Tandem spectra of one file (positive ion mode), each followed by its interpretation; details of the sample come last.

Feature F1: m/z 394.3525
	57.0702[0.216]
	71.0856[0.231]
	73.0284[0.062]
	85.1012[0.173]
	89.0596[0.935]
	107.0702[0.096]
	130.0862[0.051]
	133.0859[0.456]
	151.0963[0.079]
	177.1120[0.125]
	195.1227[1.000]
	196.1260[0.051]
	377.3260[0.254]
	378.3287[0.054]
Assigned ions: 377.3260 C21H45O5+, 195.1227 C8H19O5+, 107.0702 C4H11O3+, 85.1012 C6H13+, 71.0856 C5H11+, 57.0702 C4H9+. Likely formula C21H44O5 ([M+NH4]+, ion C21H48NO5+). Class: Organooxygen compounds. Confidence 0.99. Retention 456 s.
Chance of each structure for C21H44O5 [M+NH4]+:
  2-[2-[2-(2-tridecoxyethoxy)ethoxy]ethoxy]ethanol, CCCCCCCCCCCCCOCCOCCOCCOCCO: 0.30
  2-[2-[2-[2-(11-methyldodecoxy)ethoxy]ethoxy]ethoxy]ethanol, CC(C)CCCCCCCCCCOCCOCCOCCOCCO: 0.05
  not listed: 0.65

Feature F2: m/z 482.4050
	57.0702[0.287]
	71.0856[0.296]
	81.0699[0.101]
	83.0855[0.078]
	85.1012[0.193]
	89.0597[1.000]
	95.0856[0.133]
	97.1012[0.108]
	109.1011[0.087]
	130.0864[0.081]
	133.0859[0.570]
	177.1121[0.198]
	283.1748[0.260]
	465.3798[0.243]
Fragment formulas: 465.3798 C25H53O7+, 283.1748 C12H27O7+, 71.0856 C5H11+, 57.0702 C4H9+. Likely formula C25H52O7 ([M+NH4]+, ion C25H56NO7+). Class: Organooxygen compounds. Confidence 0.96. Retention 466 s.
Chance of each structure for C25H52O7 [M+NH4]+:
  CCCCCCCCCCCCCOCCOCCOCCOCCOCCOCCO: 0.30
  CC(C)CCCCCCCCCCOCCOCCOCCOCCOCCOCCO: 0.11
  not listed: 0.59

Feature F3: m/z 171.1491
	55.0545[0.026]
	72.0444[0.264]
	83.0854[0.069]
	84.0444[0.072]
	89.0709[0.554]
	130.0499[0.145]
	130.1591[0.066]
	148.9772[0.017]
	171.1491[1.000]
Likely formula C9H18N2O ([M+H]+, ion C9H19N2O+). Confidence 0.92. Retention 468 s.
Chance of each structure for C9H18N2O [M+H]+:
  3-Cyclohexyl-1,1-dimethylurea, CN(C)C(=O)NC1CCCCC1: 0.14
  not listed: 0.86

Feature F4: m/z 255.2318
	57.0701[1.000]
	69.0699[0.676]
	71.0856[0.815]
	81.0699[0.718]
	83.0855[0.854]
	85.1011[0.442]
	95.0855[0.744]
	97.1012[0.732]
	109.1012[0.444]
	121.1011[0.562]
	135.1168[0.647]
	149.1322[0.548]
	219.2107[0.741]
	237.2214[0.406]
Main product ions: 83.0855 C6H11+, 57.0701 C4H9+. Ion formula C16H31O2+; adduct and structure open. Class: Fatty Acyls. Confidence 1.00. Retention 473 s.

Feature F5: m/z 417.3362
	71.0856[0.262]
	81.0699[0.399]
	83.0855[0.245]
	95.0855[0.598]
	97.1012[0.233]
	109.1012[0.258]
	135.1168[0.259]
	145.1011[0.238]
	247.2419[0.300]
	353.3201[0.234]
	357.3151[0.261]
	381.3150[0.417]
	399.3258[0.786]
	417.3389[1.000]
Level 3: related to the [M+H-H2O]+ ion of cholestan-6-oxo-3,5-diol (LMST01010126), CC(C)CCCC(C)C1CCC2C3CC(=O)C4(O)CC(O)CCC4(C)C3CCC12C, with +O (+15.9949 Da). Ion formula C27H45O3+. The formula is firmer than the structure. Retention 473 s.

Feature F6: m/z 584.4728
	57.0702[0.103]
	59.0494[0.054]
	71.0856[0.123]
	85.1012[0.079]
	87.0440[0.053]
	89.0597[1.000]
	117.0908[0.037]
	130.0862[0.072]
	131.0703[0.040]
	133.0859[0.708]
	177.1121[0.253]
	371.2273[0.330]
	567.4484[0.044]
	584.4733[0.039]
Fragment formulas: 371.2273 C16H35O9+, 177.1121 C8H17O4+, 133.0859 C6H13O3+, 89.0597 C4H9O2+, 71.0856 C5H11+, 57.0702 C4H9+. Ion formula C30H66NO9+; adduct and structure open. Class: Organooxygen compounds. Confidence 0.97. Retention 475 s.

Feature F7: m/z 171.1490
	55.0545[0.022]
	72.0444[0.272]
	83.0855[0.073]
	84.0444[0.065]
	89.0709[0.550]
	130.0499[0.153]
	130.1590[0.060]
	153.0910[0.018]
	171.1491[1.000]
Fragment formulas: 89.0709 C3H9N2O+, 84.0444 C4H6NO+, 83.0855 C6H11+, 72.0444 C3H6NO+. Likely formula C9H18N2O ([M+H]+, ion C9H19N2O+). Confidence 0.92. Retention 480 s.
Chance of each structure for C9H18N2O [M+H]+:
  3-Cyclohexyl-1,1-dimethylurea, CN(C)C(=O)NC1CCCCC1: 0.14
  not listed: 0.86

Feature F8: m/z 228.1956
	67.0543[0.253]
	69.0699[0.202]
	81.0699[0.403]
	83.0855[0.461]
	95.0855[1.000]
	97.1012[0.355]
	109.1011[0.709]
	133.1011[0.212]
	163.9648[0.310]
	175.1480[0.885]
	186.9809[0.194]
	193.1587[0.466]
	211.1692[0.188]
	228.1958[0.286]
Ion formula C13H26NO2+; adduct and structure open. Confidence 1.00. Retention 500 s.

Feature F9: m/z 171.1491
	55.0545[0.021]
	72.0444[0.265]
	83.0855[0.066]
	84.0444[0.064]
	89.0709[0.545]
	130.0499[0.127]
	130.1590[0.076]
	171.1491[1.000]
Likely formula C9H18N2O ([M+H]+, ion C9H19N2O+). Confidence 0.92. Retention 503 s.
Chance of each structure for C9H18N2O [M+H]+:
  3-Cyclohexyl-1,1-dimethylurea, CN(C)C(=O)NC1CCCCC1: 0.14
  not listed: 0.86

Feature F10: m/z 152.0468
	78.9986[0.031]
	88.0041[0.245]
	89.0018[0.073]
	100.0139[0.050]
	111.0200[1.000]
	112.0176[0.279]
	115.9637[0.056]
No confident match or formula. Retention 503 s.

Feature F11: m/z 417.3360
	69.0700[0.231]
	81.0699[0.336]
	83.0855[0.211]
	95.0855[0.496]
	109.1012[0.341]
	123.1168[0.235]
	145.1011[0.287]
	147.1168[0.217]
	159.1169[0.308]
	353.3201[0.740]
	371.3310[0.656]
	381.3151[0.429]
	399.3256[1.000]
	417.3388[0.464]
Level 3: related to the [M+H-H2O]+ ion of 7alpha-Hydroxycholesterol, CC(C)CCCC(C)C1CCC2C3C(O)C=C4CC(O)CCC4(C)C3CCC12C, with +O2 (+31.9898 Da). Ion formula C27H45O3+. The scaffold is a hypothesis. Retention 504 s.

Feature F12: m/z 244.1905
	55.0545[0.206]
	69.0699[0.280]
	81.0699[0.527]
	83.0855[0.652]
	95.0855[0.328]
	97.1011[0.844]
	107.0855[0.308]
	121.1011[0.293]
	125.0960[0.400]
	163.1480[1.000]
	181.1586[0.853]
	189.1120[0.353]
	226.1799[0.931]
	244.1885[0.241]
Ion formula C13H26NO3+; adduct and structure open. Confidence 1.00. Retention 510 s.

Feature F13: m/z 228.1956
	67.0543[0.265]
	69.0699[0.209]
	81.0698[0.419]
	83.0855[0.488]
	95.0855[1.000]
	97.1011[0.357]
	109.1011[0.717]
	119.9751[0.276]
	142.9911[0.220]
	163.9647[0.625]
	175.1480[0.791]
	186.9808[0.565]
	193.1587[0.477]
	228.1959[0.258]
Ion formula C13H26NO2+; adduct and structure open. Confidence 0.99. Retention 513 s.

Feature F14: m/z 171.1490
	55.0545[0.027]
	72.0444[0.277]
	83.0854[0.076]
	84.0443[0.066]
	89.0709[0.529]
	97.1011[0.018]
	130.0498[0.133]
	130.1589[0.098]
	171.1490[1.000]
Likely formula C9H18N2O ([M+H]+, ion C9H19N2O+). Confidence 0.92. Retention 514 s.
Chance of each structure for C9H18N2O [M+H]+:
  3-Cyclohexyl-1,1-dimethylurea, CN(C)C(=O)NC1CCCCC1: 0.14
  not listed: 0.86

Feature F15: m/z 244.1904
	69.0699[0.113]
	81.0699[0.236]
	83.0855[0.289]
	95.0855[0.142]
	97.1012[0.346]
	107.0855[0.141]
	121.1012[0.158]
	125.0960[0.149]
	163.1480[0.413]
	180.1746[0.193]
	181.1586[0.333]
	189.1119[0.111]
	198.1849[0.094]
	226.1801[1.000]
Likely formula C13H25NO3 ([M+H]+, ion C13H26NO3+). Class: Fatty Acyls. Confidence 0.83. Retention 522 s.
Chance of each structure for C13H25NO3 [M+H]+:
  13-amino-13-oxotridecanoic acid, NC(=O)CCCCCCCCCCCC(=O)O (in silico): 0.14
  not listed: 0.86

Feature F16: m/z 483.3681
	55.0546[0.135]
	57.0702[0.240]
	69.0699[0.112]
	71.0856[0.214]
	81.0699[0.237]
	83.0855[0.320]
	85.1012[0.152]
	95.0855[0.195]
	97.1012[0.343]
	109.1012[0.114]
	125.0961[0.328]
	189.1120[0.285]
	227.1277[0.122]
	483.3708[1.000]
No annotation. Retention 523 s.

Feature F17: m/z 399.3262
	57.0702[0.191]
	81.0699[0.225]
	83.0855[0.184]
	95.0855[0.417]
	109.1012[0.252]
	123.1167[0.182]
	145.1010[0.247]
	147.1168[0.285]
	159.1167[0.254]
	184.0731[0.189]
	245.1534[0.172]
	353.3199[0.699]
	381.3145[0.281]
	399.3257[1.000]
Main product ions: 381.3145 C27H41O+, 353.3199 C26H41+, 147.1168 C11H15+, 95.0855 C7H11+. Ion formula C27H43O2+; adduct and structure open. Confidence 1.00. Retention 523 s.

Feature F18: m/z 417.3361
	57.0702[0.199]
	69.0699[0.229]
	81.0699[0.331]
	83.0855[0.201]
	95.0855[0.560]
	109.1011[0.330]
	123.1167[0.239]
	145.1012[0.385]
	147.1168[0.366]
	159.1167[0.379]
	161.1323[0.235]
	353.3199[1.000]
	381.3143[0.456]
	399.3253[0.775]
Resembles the [M+H-H2O]+ spectrum of Deoxycholic acid (CC(CCC(=O)O)C1CCC2C3CCC4CC(O)CCC4(C)C3CC(O)C12C, m/z 375.2894); the precursor differs by +C3H6. Ion formula C27H45O3+. The link is tentative. Retention 524 s.

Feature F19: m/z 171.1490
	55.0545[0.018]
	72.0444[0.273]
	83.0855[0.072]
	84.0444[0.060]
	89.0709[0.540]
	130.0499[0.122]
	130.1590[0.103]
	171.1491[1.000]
Likely formula C9H18N2O ([M+H]+, ion C9H19N2O+). Confidence 0.91. Retention 525 s.
Chance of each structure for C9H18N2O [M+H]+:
  3-Cyclohexyl-1,1-dimethylurea, CN(C)C(=O)NC1CCCCC1: 0.14
  not listed: 0.86

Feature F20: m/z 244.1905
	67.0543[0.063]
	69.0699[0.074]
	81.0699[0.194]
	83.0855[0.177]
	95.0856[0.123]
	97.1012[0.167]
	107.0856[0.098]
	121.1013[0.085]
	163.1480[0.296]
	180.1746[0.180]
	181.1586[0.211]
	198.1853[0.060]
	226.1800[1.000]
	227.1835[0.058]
Assigned ions: 226.1800 C13H24NO2+, 181.1586 C12H21O+, 180.1746 C12H22N+, 163.1480 C12H19+, 83.0855 C6H11+, 81.0699 C6H9+. Likely formula C13H25NO3 ([M+H]+, ion C13H26NO3+). Class: Fatty Acyls. Confidence 0.97. Retention 540 s.
Chance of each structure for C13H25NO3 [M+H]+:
  13-amino-13-oxotridecanoic acid, NC(=O)CCCCCCCCCCCC(=O)O (in silico): 0.21
  not listed: 0.79

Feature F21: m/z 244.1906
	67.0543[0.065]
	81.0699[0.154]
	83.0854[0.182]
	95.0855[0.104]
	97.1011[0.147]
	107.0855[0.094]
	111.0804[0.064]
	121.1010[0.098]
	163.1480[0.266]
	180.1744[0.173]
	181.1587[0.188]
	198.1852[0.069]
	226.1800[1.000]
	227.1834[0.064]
Likely formula C13H25NO3 ([M+H]+, ion C13H26NO3+). Class: Fatty Acyls. Confidence 0.97. Retention 550 s.
Chance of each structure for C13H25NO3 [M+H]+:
  13-amino-13-oxotridecanoic acid, NC(=O)CCCCCCCCCCCC(=O)O (in silico): 0.21
  not listed: 0.79

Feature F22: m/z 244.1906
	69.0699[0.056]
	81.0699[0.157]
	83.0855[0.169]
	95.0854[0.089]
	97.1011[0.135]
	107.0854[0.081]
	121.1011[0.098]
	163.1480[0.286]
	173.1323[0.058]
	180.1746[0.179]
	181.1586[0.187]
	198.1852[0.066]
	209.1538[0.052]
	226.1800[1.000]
Likely formula C13H25NO3 ([M+H]+, ion C13H26NO3+). Class: Fatty Acyls. Confidence 0.98. Retention 561 s.
Chance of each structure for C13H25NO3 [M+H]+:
  13-amino-13-oxotridecanoic acid, NC(=O)CCCCCCCCCCCC(=O)O (in silico): 0.21
  not listed: 0.79

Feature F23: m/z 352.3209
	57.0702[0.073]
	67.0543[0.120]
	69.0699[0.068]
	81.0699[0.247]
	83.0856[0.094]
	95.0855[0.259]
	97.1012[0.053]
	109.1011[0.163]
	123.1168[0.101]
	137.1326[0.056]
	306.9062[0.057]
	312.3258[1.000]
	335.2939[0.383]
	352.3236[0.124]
Ion formula C22H42NO2+; adduct and structure open. Confidence 0.98. Retention 563 s.

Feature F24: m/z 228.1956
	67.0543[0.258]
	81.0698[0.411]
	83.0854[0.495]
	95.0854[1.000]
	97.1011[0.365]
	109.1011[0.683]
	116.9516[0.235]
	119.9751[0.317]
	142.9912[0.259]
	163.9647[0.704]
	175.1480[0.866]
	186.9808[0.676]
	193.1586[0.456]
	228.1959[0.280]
Fragments: 175.1480 C13H19+, 109.1011 C8H13+, 95.0854 C7H11+. Ion formula C13H26NO2+; adduct and structure open. Confidence 0.99. Retention 567 s.

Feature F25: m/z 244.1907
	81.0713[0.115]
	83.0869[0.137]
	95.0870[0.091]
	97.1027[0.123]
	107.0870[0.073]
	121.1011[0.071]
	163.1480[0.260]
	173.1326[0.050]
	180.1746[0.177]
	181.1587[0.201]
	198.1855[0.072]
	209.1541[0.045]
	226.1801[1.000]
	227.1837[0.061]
Peaks explained: 226.1801 C13H24NO2+, 181.1587 C12H21O+, 163.1480 C12H19+. Likely formula C13H25NO3 ([M+H]+, ion C13H26NO3+). Class: Fatty Acyls. Confidence 0.96. Retention 572 s.
Chance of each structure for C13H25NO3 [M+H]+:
  13-amino-13-oxotridecanoic acid, NC(=O)CCCCCCCCCCCC(=O)O (in silico): 0.21
  not listed: 0.79

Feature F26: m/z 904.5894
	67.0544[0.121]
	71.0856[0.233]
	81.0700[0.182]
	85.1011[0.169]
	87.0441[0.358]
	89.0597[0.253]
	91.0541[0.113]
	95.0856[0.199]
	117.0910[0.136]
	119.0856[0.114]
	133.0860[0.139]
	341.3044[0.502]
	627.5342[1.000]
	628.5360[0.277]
PI 38:4, C47H83O13P, [M+NH4]+; phosphatidylinositol by its class-specific fragments. Only the total of carbons and double bonds is known. Retention 573 s.

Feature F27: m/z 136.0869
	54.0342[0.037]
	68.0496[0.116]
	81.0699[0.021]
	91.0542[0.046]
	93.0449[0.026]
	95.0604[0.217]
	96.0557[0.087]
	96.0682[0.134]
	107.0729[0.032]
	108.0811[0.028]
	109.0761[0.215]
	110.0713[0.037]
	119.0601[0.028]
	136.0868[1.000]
Ion formula C7H10N3+; adduct and structure open. Confidence 1.00. Retention 577 s.

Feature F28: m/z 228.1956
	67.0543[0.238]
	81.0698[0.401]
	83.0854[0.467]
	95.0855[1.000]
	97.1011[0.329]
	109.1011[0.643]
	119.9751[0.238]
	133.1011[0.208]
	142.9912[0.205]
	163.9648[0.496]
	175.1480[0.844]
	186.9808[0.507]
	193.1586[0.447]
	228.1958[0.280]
Assigned ions: 175.1480 C13H19+, 95.0855 C7H11+. Ion formula C13H26NO2+; adduct and structure open. Confidence 0.99. Retention 578 s.

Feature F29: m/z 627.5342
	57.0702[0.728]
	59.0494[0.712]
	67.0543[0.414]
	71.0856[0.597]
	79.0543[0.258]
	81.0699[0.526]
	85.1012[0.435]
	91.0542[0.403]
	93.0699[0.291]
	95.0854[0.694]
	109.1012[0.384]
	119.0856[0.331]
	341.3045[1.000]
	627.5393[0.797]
Not annotated. Retention 579 s.

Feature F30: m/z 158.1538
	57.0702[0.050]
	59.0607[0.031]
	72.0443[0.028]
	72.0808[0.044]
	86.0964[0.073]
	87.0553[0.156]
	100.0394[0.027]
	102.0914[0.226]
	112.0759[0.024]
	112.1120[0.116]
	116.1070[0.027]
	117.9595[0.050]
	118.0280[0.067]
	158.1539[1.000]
Likely formula C9H19NO ([M+H]+, ion C9H20NO+). Confidence 0.95. Retention 582 s.

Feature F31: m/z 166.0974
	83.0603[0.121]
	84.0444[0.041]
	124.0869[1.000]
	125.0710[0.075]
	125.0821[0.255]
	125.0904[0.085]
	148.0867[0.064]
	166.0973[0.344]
Likely formula C8H11N3O ([M+H]+, ion C8H12N3O+). Confidence 0.90. Retention 582 s.
Chance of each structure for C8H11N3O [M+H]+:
  N-(2,5-dimethylpyrimidin-4-yl)acetamide, CC(=O)Nc1nc(C)ncc1C (in silico): 0.09
  CC(=O)Nc1cnc(C)nc1C (in silico): 0.04
  CC(=O)Nc1nc(C)cnc1C (in silico): 0.04
  not listed: 0.83

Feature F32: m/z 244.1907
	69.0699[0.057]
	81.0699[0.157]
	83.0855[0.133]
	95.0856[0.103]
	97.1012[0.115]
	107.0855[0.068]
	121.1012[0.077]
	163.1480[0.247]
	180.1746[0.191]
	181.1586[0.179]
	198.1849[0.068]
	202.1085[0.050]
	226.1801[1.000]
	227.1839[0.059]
Peaks explained: 226.1801 C13H24NO2+, 163.1480 C12H19+. Likely formula C13H25NO3 ([M+H]+, ion C13H26NO3+). Class: Fatty Acyls. Confidence 0.97. Retention 583 s.
Chance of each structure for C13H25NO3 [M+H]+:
  13-amino-13-oxotridecanoic acid, NC(=O)CCCCCCCCCCCC(=O)O (in silico): 0.21
  not listed: 0.79

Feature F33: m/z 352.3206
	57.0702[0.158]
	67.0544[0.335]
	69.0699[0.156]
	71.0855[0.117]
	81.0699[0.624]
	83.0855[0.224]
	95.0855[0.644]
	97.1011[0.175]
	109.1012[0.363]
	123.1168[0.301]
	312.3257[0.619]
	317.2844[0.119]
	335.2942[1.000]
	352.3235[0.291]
Ion formula C22H42NO2+; adduct and structure open. Confidence 0.98. Retention 586 s.

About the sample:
Source given for the study: built environment
MS platform: Q Exactive
Preparation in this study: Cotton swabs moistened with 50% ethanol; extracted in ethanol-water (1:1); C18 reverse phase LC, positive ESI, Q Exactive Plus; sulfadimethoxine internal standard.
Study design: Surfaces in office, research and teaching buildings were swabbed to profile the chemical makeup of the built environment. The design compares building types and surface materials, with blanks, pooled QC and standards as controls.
Material: metal surface swab
Setting: research building
Surface location: door_handle_office
Method: C18 positive ESI Q Exactive Plus
Extract: 50% ethanol
Project: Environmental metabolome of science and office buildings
